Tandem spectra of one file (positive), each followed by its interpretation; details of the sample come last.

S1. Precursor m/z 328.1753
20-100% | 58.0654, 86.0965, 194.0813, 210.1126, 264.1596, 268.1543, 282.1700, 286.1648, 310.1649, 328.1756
Tentative composition C16H26NO6+. Observed at 4.1 min.
Annotated peaks: m/z 58.0654 C3H8N+ | m/z 86.0965 C5H12N+ | m/z 194.0813 C10H12NO3+ | m/z 210.1126 C11H16NO3+ | m/z 264.1596 C15H22NO3+ (loss of CH2O2 + H2O) | m/z 268.1543 C14H22NO4+ (loss of C2H4O2) | m/z 282.1700 C15H24NO4+ (loss of CH2O2) | m/z 286.1648 C14H24NO5+ (loss of C2H2O) | m/z 310.1649 C16H24NO5+ (loss of H2O) | m/z 328.1756 C16H26NO6+ (precursor)

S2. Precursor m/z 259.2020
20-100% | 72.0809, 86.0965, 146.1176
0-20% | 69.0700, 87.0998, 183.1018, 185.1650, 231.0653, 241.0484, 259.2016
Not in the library, but it fragments like H-Leu-Ile-OH (CCC(C)C(NC(=O)C(N)CC(C)C)C(=O)O) offset by +14.0157 = +CH2. So [M+H]+ of C13H26N2O3. Most simply one more CH2 (methylated form or homolog), position undetermined. The link is tentative. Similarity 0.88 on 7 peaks. Observed at 3.3 min.
Annotated peaks: m/z 69.0700 C5H9+ | m/z 72.0809 C4H10N+ | m/z 86.0965 C5H12N+ | m/z 146.1176 C7H16NO2+ | m/z 185.1650 C10H21N2O+ (loss of C3H6O2) | m/z 259.2016 C13H27N2O3+ (precursor)

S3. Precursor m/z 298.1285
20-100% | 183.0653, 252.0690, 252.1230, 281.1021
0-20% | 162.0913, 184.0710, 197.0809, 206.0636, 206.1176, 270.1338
Composition C14H20NO6+; not identified further. Observed at 3.2 min.
Annotated peaks: m/z 162.0913 C10H12NO+ | m/z 183.0653 C9H11O4+ | m/z 197.0809 C10H13O4+ | m/z 206.1176 C12H16NO2+ (loss of C2H4O4) | m/z 252.1230 C13H18NO4+ (loss of CH2O2) | m/z 270.1338 C13H20NO5+ (loss of CO) | m/z 281.1021 C14H17O6+ (loss of NH3)

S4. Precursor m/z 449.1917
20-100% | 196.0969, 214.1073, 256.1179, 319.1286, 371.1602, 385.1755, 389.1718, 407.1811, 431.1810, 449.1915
Ion C22H29N2O8+, likely [M+H]+ of C22H28N2O8; structure open. Observed at 3.7 min.
Annotated peaks: m/z 196.0969 C10H14NO3+ | m/z 214.1073 C10H16NO4+ | m/z 256.1179 C12H18NO5+ | m/z 319.1286 C16H19N2O5+ | m/z 371.1602 C20H23N2O5+ (loss of C2H6O3) | m/z 385.1755 C21H25N2O5+ (loss of CH2O2 + H2O) | m/z 389.1718 C20H25N2O6+ (loss of C2H4O2) | m/z 407.1811 C20H27N2O7+ (loss of C2H2O) | m/z 431.1810 C22H27N2O7+ (loss of H2O) | m/z 449.1915 C22H29N2O8+ (precursor)

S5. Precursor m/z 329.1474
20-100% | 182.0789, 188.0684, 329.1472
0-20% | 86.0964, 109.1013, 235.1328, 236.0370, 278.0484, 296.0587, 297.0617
Ion C16H22N2NaO4+, likely [M+Na]+ of C16H22N2O4; structure open. Likely class: Carboxylic acids and derivatives. Observed at 3.8 min.
Annotated peaks: m/z 86.0964 C5H12N+ | m/z 109.1013 C8H13+ | m/z 182.0789 C7H13NNaO3+ | m/z 188.0684 C9H11NNaO2+ | m/z 235.1328 C14H19O3+ (loss of C2H3N2NaO) | m/z 329.1472 C16H22N2NaO4+ (precursor)

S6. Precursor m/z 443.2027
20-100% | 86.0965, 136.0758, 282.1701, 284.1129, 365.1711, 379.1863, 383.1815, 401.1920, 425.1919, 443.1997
Unassigned. Observed at 3.6 min.

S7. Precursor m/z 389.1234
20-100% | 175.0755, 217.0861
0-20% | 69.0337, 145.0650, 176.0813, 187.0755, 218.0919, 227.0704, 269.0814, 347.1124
Composition C20H21O8+; not identified further. Observed at 3.4 min.
Annotated peaks: m/z 69.0337 C4H5O+ | m/z 145.0650 C10H9O+ | m/z 175.0755 C11H11O2+ | m/z 187.0755 C12H11O2+ | m/z 217.0861 C13H13O3+ | m/z 227.0704 C14H11O3+ | m/z 269.0814 C16H13O4+ | m/z 347.1124 C18H19O7+ (loss of C2H2O)

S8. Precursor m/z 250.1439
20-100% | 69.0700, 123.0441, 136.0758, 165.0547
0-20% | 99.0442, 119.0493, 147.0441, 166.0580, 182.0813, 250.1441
Composition C14H20NO3+; not identified further. Likely class: Carboxylic acids and derivatives. Observed at 3.6 min.
Annotated peaks: m/z 69.0700 C5H9+ | m/z 119.0493 C8H7O+ | m/z 123.0441 C7H7O2+ | m/z 136.0758 C8H10NO+ | m/z 147.0441 C9H7O2+ | m/z 165.0547 C9H9O3+ (loss of C5H11N) | m/z 182.0813 C9H12NO3+ (loss of C5H8) | m/z 250.1441 C14H20NO3+ (precursor)

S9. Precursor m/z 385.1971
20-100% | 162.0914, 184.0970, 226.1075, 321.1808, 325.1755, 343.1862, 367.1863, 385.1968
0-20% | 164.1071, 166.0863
Ion C18H29N2O7+, likely [M+H]+ of C18H28N2O7; structure open. Likely class: Carboxylic acids and derivatives. Observed at 3.6 min.
Annotated peaks: m/z 162.0914 C10H12NO+ | m/z 164.1071 C10H14NO+ | m/z 166.0863 C9H12NO2+ | m/z 184.0970 C9H14NO3+ | m/z 226.1075 C11H16NO4+ | m/z 321.1808 C17H25N2O4+ (loss of CH2O2 + H2O) | m/z 325.1755 C16H25N2O5+ (loss of C2H4O2) | m/z 343.1862 C16H27N2O6+ (loss of C2H2O) | m/z 367.1863 C18H27N2O6+ (loss of H2O) | m/z 385.1968 C18H29N2O7+ (precursor)

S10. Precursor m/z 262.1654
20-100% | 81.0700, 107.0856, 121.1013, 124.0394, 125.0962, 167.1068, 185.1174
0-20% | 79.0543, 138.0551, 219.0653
Composition C12H24NO5+; not identified further. Observed at 3.6 min.
Annotated peaks: m/z 79.0543 C6H7+ | m/z 81.0700 C6H9+ | m/z 107.0856 C8H11+ | m/z 125.0962 C8H13O+ | m/z 167.1068 C10H15O2+ (loss of C2H9NO3) | m/z 185.1174 C10H17O3+ (loss of C2H7NO2)

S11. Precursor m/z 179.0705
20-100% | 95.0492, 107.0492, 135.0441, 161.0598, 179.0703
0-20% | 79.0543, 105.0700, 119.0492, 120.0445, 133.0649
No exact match. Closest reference: Caffeic acid, O=C(O)C=Cc1ccc(O)c(O)c1 ([M+H-H2O]+ 163.0390), shifted by +16.0313 (+CH4). That gives C10H11O3+. The link is tentative. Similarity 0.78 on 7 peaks. Observed at 3.1 min.
Annotated peaks: m/z 79.0543 C6H7+ | m/z 95.0492 C6H7O+ (loss of C4H4O2) | m/z 105.0700 C8H9+ (loss of C2H2O3) | m/z 107.0492 C7H7O+ (loss of C3H4O2) | m/z 133.0649 C9H9O+ (loss of CH2O2) | m/z 135.0441 C8H7O2+ (loss of C2H4O) | m/z 161.0598 C10H9O2+ (loss of H2O) | m/z 179.0703 C10H11O3+ (precursor)

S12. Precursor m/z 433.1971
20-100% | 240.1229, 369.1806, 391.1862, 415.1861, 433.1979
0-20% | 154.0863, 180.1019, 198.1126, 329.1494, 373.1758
Ion C22H29N2O7+, likely [M+H]+ of C22H28N2O7; structure open. Observed at 3.9 min.
Annotated peaks: m/z 154.0863 C8H12NO2+ | m/z 180.1019 C10H14NO2+ | m/z 198.1126 C10H16NO3+ | m/z 240.1229 C12H18NO4+ | m/z 329.1494 C18H21N2O4+ | m/z 369.1806 C21H25N2O4+ (loss of CH2O2 + H2O) | m/z 373.1758 C20H25N2O5+ (loss of C2H4O2) | m/z 391.1862 C20H27N2O6+ (loss of C2H2O) | m/z 415.1861 C22H27N2O6+ (loss of H2O) | m/z 433.1979 C22H29N2O7+ (precursor)

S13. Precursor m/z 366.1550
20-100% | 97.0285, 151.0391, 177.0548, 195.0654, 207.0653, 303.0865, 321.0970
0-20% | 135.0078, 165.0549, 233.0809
Ion C18H24NO7+, likely [M+NH4]+ of C18H20O7; structure open. Observed at 3.1 min.
Annotated peaks: m/z 97.0285 C5H5O2+ | m/z 151.0391 C8H7O3+ | m/z 165.0549 C9H9O3+ | m/z 177.0548 C10H9O3+ | m/z 195.0654 C10H11O4+ | m/z 207.0653 C11H11O4+ | m/z 233.0809 C13H13O4+ | m/z 303.0865 C16H15O6+ (loss of C2H9NO) | m/z 321.0970 C16H17O7+ (loss of C2H7N)

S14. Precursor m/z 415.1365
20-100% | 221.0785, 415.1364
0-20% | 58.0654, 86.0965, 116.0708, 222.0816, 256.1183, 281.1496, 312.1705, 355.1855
Ion C20H24NaO8+, likely [M+Na]+ of C20H24O8; structure open. Observed at 3.2 min.
Annotated peaks: m/z 221.0785 C10H14NaO4+ | m/z 415.1364 C20H24NaO8+ (precursor)

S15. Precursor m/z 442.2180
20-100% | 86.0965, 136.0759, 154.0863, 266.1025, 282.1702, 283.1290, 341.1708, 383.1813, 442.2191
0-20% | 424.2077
Ion C20H32N3O8+, likely [M+H]+ of C20H31N3O8; structure open. Observed at 3.5 min.
Annotated peaks: m/z 86.0965 C5H12N+ | m/z 136.0759 C8H10NO+ | m/z 154.0863 C8H12NO2+ | m/z 266.1025 C13H16NO5+ | m/z 282.1702 C15H24NO4+ | m/z 283.1290 C13H19N2O5+ | m/z 341.1708 C16H25N2O6+ | m/z 383.1813 C18H27N2O7+ (loss of C2H5NO) | m/z 424.2077 C20H30N3O7+ (loss of H2O) | m/z 442.2191 C20H32N3O8+ (precursor)

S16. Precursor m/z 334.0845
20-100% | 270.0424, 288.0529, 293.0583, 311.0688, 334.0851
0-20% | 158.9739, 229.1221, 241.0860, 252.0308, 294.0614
Not annotated. Observed at 4.0 min.

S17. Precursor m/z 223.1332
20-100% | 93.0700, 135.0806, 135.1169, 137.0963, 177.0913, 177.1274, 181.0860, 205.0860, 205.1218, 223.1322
Composition C13H19O3+; not identified further. Observed at 3.5 min.
Annotated peaks: m/z 93.0700 C7H9+ | m/z 135.0806 C9H11O+ (loss of C4H8O2) | m/z 135.1169 C10H15+ (loss of C3H4O3) | m/z 137.0963 C9H13O+ (loss of C4H6O2) | m/z 177.0913 C11H13O2+ (loss of C2H6O) | m/z 177.1274 C12H17O+ (loss of CH2O2) | m/z 181.0860 C10H13O3+ (loss of C3H6) | m/z 205.1218 C13H17O2+ (loss of H2O) | m/z 223.1322 C13H19O3+ (precursor)

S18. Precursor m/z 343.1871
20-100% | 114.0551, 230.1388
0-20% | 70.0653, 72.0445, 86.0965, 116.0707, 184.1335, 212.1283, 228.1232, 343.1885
Composition C16H27N2O6+; not identified further. Observed at 3.6 min.
Annotated peaks: m/z 70.0653 C4H8N+ | m/z 72.0445 C3H6NO+ | m/z 86.0965 C5H12N+ | m/z 114.0551 C5H8NO2+ | m/z 116.0707 C5H10NO2+ | m/z 212.1283 C11H18NO3+ | m/z 228.1232 C11H18NO4+ | m/z 230.1388 C11H20NO4+ | m/z 343.1885 C16H27N2O6+ (precursor)

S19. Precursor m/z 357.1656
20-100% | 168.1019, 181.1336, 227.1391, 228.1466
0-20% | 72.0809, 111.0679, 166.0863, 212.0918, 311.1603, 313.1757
Tentative composition C16H25N2O7+. Observed at 4.1 min.
Annotated peaks: m/z 72.0809 C4H10N+ | m/z 166.0863 C9H12NO2+ | m/z 168.1019 C9H14NO2+ | m/z 181.1336 C10H17N2O+ | m/z 212.0918 C10H14NO4+ | m/z 227.1391 C11H19N2O3+ | m/z 311.1603 C15H23N2O5+ (loss of CH2O2) | m/z 313.1757 C15H25N2O5+ (loss of CO2)

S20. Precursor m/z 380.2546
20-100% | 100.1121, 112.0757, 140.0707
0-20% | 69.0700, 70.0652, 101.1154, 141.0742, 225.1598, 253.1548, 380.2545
Composition C20H34N3O4+; not identified further. Observed at 4.0 min.
Annotated peaks: m/z 70.0652 C4H8N+ | m/z 100.1121 C6H14N+ | m/z 112.0757 C6H10NO+ | m/z 140.0707 C7H10NO2+ | m/z 225.1598 C12H21N2O2+ | m/z 253.1548 C13H21N2O3+ | m/z 380.2545 C20H34N3O4+ (precursor)

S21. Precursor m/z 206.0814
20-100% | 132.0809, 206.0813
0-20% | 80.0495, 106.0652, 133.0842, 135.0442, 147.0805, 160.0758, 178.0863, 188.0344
Composition C11H12NO3+; not identified further. Observed at 3.8 min.
Annotated peaks: m/z 80.0495 C5H6N+ | m/z 106.0652 C7H8N+ | m/z 132.0809 C9H10N+ (loss of C2H2O3) | m/z 135.0442 C8H7O2+ (loss of C3H5NO) | m/z 147.0805 C10H11O+ (loss of CHNO2) | m/z 160.0758 C10H10NO+ (loss of CH2O2) | m/z 178.0863 C10H12NO2+ (loss of CO) | m/z 206.0813 C11H12NO3+ (precursor)

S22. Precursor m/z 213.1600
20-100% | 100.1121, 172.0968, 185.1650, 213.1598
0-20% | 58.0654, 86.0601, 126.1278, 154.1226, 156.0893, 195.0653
Ion C11H21N2O2+, likely [M+H]+ of C11H20N2O2; structure open. Likely class: Carboxylic acids and derivatives. Observed at 3.2 min.
Annotated peaks: m/z 58.0654 C3H8N+ | m/z 86.0601 C4H8NO+ | m/z 100.1121 C6H14N+ | m/z 126.1278 C8H16N+ (loss of C3H5NO2) | m/z 154.1226 C9H16NO+ (loss of C2H5NO) | m/z 185.1650 C10H21N2O+ (loss of CO) | m/z 213.1598 C11H21N2O2+ (precursor)

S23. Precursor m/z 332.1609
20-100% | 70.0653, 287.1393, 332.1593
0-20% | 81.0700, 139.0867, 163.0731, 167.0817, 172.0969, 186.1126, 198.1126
Ion C17H22N3O4+, likely [M+H]+ of C17H21N3O4; structure open. Observed at 3.8 min.
Chance of each structure for C17H21N3O4 [M+H]+: C=C(NC(=O)C1CCCN1)C(=O)NC(Cc1ccccc1)C(=O)O (in silico) (0.11) | not listed (0.89)
Annotated peaks: m/z 70.0653 C4H8N+ | m/z 81.0700 C6H9+ | m/z 139.0867 C7H11N2O+ | m/z 167.0817 C8H11N2O2+ | m/z 172.0969 C8H14NO3+ | m/z 186.1126 C9H16NO3+ | m/z 198.1126 C10H16NO3+ | m/z 287.1393 C16H19N2O3+ (loss of CH3NO) | m/z 332.1593 C17H22N3O4+ (precursor)

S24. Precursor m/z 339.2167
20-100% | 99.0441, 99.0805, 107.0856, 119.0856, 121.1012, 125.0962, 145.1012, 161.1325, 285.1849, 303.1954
Composition C19H31O5+; not identified further. Observed at 3.7 min.
Annotated peaks: m/z 99.0441 C5H7O2+ | m/z 99.0805 C6H11O+ | m/z 107.0856 C8H11+ | m/z 119.0856 C9H11+ | m/z 125.0962 C8H13O+ | m/z 145.1012 C11H13+ | m/z 161.1325 C12H17+ | m/z 285.1849 C19H25O2+ (loss of 3 H2O) | m/z 303.1954 C19H27O3+ (loss of 2 H2O)

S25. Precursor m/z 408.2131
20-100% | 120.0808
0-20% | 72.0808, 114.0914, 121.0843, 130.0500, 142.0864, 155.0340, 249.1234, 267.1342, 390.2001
Ion C20H30N3O6+, likely [M+H]+ of C20H29N3O6; structure open. Likely class: Polypeptides. Observed at 3.8 min.
Chance of each structure for C20H29N3O6 [M+H]+: CC(=O)NC(C(=O)NC(Cc1ccccc1)C(=O)NC(C(=O)O)C(C)O)C(C)C (in silico) (0.15) | not listed (0.85)
Annotated peaks: m/z 72.0808 C4H10N+ | m/z 114.0914 C6H12NO+ | m/z 120.0808 C8H10N+ | m/z 249.1234 C13H17N2O3+ | m/z 267.1342 C13H19N2O4+

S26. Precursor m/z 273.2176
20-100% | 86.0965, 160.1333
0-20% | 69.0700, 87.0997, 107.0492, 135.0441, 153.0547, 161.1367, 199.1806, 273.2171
Ion C14H29N2O3+, likely [M+H]+ of C14H28N2O3; structure open. Likely class: Carboxylic acids and derivatives. Observed at 3.7 min.
Annotated peaks: m/z 86.0965 C5H12N+ | m/z 135.0441 C8H7O2+ | m/z 160.1333 C8H18NO2+ | m/z 199.1806 C11H23N2O+ (loss of C3H6O2) | m/z 273.2171 C14H29N2O3+ (precursor)

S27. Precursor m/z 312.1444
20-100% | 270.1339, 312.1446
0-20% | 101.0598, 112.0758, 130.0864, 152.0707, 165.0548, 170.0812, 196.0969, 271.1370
Composition C15H22NO6+; not identified further. Observed at 3.3 min.
Annotated peaks: m/z 101.0598 C5H9O2+ | m/z 152.0707 C8H10NO2+ | m/z 170.0812 C8H12NO3+ | m/z 196.0969 C10H14NO3+ | m/z 270.1339 C13H20NO5+ (loss of C2H2O) | m/z 312.1446 C15H22NO6+ (precursor)

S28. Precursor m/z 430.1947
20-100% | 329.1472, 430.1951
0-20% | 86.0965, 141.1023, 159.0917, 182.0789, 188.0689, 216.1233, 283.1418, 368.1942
Ion C20H29N3NaO6+, likely [M+Na]+ of C20H29N3O6; structure open. This ion alone may not settle the call. Observed at 3.8 min.
Annotated peaks: m/z 86.0965 C5H12N+ | m/z 141.1023 C7H13N2O+ | m/z 159.0917 C10H11N2+ | m/z 182.0789 C7H13NNaO3+ | m/z 188.0689 C9H11NNaO2+ | m/z 216.1233 C10H18NO4+ | m/z 283.1418 C15H20N2NaO2+ | m/z 329.1472 C16H22N2NaO4+ | m/z 368.1942 C19H27N3NaO3+ (loss of CH2O3) | m/z 430.1951 C20H29N3NaO6+ (precursor)

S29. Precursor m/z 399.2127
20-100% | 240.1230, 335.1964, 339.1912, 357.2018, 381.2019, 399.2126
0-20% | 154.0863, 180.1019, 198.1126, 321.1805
Ion C19H31N2O7+, likely [M+H]+ of C19H30N2O7; structure open. Observed at 3.7 min.
Annotated peaks: m/z 154.0863 C8H12NO2+ | m/z 180.1019 C10H14NO2+ | m/z 198.1126 C10H16NO3+ | m/z 240.1230 C12H18NO4+ | m/z 321.1805 C17H25N2O4+ (loss of C2H6O3) | m/z 335.1964 C18H27N2O4+ (loss of CH2O2 + H2O) | m/z 339.1912 C17H27N2O5+ (loss of C2H4O2) | m/z 357.2018 C17H29N2O6+ (loss of C2H2O) | m/z 381.2019 C19H29N2O6+ (loss of H2O) | m/z 399.2126 C19H31N2O7+ (precursor)

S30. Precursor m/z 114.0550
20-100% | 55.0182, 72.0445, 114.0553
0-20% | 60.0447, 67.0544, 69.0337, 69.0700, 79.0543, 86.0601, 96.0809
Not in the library, but it fragments like 5,6-Dihydrouracil (O=C1CCNC(=O)N1) offset by -0.9952 = +CH -N. Ion C5H8NO2+, neutral C5H7NO2. The formula is firmer than the structure. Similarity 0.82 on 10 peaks. Observed at 3.4 min.
Annotated peaks: m/z 55.0182 C3H3O+ (loss of C2H5NO) | m/z 60.0447 C2H6NO+ (loss of C3H2O) | m/z 69.0337 C4H5O+ (loss of CH3NO) | m/z 72.0445 C3H6NO+ (loss of C2H2O) | m/z 86.0601 C4H8NO+ (loss of CO) | m/z 114.0553 C5H8NO2+ (precursor)

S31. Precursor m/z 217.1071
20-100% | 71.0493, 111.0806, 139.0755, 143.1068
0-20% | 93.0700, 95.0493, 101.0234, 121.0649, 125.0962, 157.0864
Composition C10H17O5+; not identified further. This ion alone may not settle the call. Observed at 3.1 min.
Annotated peaks: m/z 71.0493 C4H7O+ | m/z 93.0700 C7H9+ | m/z 95.0493 C6H7O+ | m/z 101.0234 C4H5O3+ | m/z 111.0806 C7H11O+ | m/z 121.0649 C8H9O+ (loss of C2H8O4) | m/z 125.0962 C8H13O+ (loss of C2H4O4) | m/z 139.0755 C8H11O2+ (loss of C2H6O3) | m/z 143.1068 C8H15O2+ (loss of C2H2O3) | m/z 157.0864 C8H13O3+ (loss of C2H4O2)

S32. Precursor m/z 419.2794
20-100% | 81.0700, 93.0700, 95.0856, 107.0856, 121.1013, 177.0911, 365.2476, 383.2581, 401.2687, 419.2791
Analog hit: Digitoxigenin | CC12CCC(O)CC1CCC1C2CCC2(C)C(C3=CC(=O)OC3)CCC12O | [M+H]+ | delta +44.0262 | +C2H4O. Formula C25H38O5, [M+H]+. The formula is firmer than the structure. Observed at 3.6 min.
Annotated peaks: m/z 81.0700 C6H9+ | m/z 93.0700 C7H9+ | m/z 95.0856 C7H11+ | m/z 107.0856 C8H11+ | m/z 177.0911 C11H13O2+ | m/z 365.2476 C25H33O2+ (loss of 3 H2O) | m/z 383.2581 C25H35O3+ (loss of 2 H2O) | m/z 401.2687 C25H37O4+ (loss of H2O) | m/z 419.2791 C25H39O5+ (precursor)

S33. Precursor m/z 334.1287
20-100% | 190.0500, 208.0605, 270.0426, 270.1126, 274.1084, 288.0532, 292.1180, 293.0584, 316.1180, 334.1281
Ion C17H20NO6+, likely [M+H]+ of C17H19NO6; structure open. Observed at 3.8 min.
Annotated peaks: m/z 190.0500 C10H8NO3+ | m/z 208.0605 C10H10NO4+ | m/z 270.1126 C16H16NO3+ (loss of CH2O2 + H2O) | m/z 274.1084 C15H16NO4+ (loss of C2H4O2) | m/z 292.1180 C15H18NO5+ (loss of C2H2O) | m/z 316.1180 C17H18NO5+ (loss of H2O) | m/z 334.1281 C17H20NO6+ (precursor)

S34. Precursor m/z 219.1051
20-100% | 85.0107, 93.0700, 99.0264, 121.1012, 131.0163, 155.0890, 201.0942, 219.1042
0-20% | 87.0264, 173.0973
Composition C10H19O3S+; not identified further. Observed at 3.8 min.
Annotated peaks: m/z 85.0107 C4H5S+ | m/z 87.0264 C4H7S+ | m/z 93.0700 C7H9+ | m/z 99.0264 C5H7S+ | m/z 131.0163 C5H7O2S+ (loss of C5H12O) | m/z 155.0890 C9H15S+ (loss of CH2O2 + H2O) | m/z 201.0942 C10H17O2S+ (loss of H2O) | m/z 219.1042 C10H19O3S+ (precursor)

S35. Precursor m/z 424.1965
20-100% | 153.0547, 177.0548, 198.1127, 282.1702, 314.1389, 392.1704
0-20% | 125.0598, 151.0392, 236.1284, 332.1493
Composition C21H30NO8+; not identified further. Observed at 4.1 min.
Annotated peaks: m/z 125.0598 C7H9O2+ | m/z 151.0392 C8H7O3+ | m/z 153.0547 C8H9O3+ | m/z 177.0548 C10H9O3+ | m/z 198.1127 C10H16NO3+ | m/z 236.1284 C13H18NO3+ | m/z 282.1702 C15H24NO4+ | m/z 314.1389 C18H20NO4+ | m/z 332.1493 C18H22NO5+ (loss of C3H8O3) | m/z 392.1704 C20H26NO7+ (loss of CH4O)

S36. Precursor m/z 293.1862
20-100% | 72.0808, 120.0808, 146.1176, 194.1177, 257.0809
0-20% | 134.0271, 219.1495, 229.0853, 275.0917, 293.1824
Ion C16H25N2O3+, likely [M+H]+ of C16H24N2O3; structure open. Likely class: Carboxylic acids and derivatives. Observed at 3.7 min.
Chance of each structure for C16H24N2O3 [M+H]+: CCOC(=O)C(Cc1ccccc1)NC(=O)C(N)C(C)C (0.15) | not listed (0.85)
Annotated peaks: m/z 72.0808 C4H10N+ | m/z 120.0808 C8H10N+ | m/z 146.1176 C7H16NO2+ | m/z 194.1177 C11H16NO2+ (loss of C5H9NO) | m/z 219.1495 C13H19N2O+ (loss of C3H6O2)

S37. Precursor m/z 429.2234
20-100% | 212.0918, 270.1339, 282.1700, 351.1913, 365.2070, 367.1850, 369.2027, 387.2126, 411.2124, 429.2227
Tentative composition C20H33N2O8+. Observed at 3.7 min.
Annotated peaks: m/z 212.0918 C10H14NO4+ | m/z 270.1339 C13H20NO5+ | m/z 282.1700 C15H24NO4+ | m/z 351.1913 C18H27N2O5+ (loss of C2H6O3) | m/z 365.2070 C19H29N2O5+ (loss of CH2O2 + H2O) | m/z 369.2027 C18H29N2O6+ (loss of C2H4O2) | m/z 387.2126 C18H31N2O7+ (loss of C2H2O) | m/z 411.2124 C20H31N2O7+ (loss of H2O) | m/z 429.2227 C20H33N2O8+ (precursor)

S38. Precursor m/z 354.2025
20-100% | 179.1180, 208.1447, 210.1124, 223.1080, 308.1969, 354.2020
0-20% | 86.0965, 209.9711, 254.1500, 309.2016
Level 4: C17H27N3O5 | [M+H]+. Observed at 4.0 min.
Annotated peaks: m/z 86.0965 C5H12N+ | m/z 179.1180 C10H15N2O+ | m/z 208.1447 C11H18N3O+ | m/z 210.1124 C11H16NO3+ | m/z 223.1080 C11H15N2O3+ | m/z 254.1500 C12H20N3O3+ | m/z 308.1969 C16H26N3O3+ (loss of CH2O2) | m/z 354.2020 C17H28N3O5+ (precursor)

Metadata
Sample origin: Alternaria
Instrument: Q Exactive
Study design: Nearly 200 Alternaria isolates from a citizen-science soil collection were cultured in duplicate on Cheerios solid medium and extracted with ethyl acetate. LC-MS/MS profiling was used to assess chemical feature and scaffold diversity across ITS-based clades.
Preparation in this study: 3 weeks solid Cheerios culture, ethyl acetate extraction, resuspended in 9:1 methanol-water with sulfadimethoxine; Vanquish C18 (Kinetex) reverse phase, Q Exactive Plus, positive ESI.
Extract: ethyl acetate
Time: 3 weeks
Method: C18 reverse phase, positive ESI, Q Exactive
Material: fungal culture extract
Project: Chemical and Genetic Fungal Diversity
